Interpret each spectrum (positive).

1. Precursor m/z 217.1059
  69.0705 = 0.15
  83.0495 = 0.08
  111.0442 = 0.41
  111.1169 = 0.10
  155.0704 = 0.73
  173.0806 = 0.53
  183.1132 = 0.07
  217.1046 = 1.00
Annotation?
Unassigned. Observed at 11.0 min.

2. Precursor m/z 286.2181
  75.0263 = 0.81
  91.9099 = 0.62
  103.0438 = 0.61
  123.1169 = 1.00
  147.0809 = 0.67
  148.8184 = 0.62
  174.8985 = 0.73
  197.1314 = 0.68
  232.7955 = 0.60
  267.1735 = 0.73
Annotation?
Not annotated. Observed at 11.3 min.

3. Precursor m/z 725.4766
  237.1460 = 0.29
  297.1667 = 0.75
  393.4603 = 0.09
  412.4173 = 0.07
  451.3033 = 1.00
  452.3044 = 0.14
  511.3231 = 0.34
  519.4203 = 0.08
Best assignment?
No annotation. Observed at 11.8 min.

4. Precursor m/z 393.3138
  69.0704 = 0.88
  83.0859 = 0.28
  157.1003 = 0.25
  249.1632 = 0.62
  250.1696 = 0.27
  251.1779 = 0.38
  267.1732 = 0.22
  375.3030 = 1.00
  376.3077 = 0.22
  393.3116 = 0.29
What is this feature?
Assigned ions: 375.3030 C28H39+, 249.1632 C19H21+, 69.0704 C5H9+. The ion is C28H41O+. Observed at 11.4 min.

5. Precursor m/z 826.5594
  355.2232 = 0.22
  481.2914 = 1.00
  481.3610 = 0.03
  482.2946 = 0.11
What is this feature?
No annotation. Observed at 11.0 min.

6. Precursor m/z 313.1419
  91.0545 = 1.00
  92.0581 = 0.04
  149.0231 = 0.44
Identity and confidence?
Main product ions: 149.0231 C8H5O3+, 91.0545 C7H7+. The ion is C19H21O4+. Class: Benzene and substituted derivatives. Observed at 11.4 min.

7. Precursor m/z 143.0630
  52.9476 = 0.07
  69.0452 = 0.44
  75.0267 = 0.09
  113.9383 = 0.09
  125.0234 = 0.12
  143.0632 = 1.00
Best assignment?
Peaks explained: 75.0267 C3H7S+, 69.0452 C3H5N2+. C6H11N2S+; most likely C6H10N2S as [M+H]+. No structure assigned. Observed at 11.9 min.
Structure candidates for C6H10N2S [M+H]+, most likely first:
  3-imidazol-1-ylpropane-1-thiol, SCCCn1ccnc1: 29%
  1-imidazol-1-ylpropane-2-thiol, CC(S)Cn1ccnc1: 4%
  none of these: 67%

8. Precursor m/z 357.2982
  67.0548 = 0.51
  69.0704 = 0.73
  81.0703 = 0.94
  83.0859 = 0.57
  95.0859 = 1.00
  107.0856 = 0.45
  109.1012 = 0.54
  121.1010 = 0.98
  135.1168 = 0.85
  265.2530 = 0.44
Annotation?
[M+H]+ of MG 18:1, C21H40O4. Observed at 11.4 min.

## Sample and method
Organisms in the study include: Bacteria, Fungi
MS platform: Q Exactive Plus
Preparation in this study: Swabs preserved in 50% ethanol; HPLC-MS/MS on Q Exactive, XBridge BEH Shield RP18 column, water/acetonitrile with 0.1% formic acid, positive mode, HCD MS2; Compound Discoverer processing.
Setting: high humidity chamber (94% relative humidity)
Material: building material coupon swab
Study: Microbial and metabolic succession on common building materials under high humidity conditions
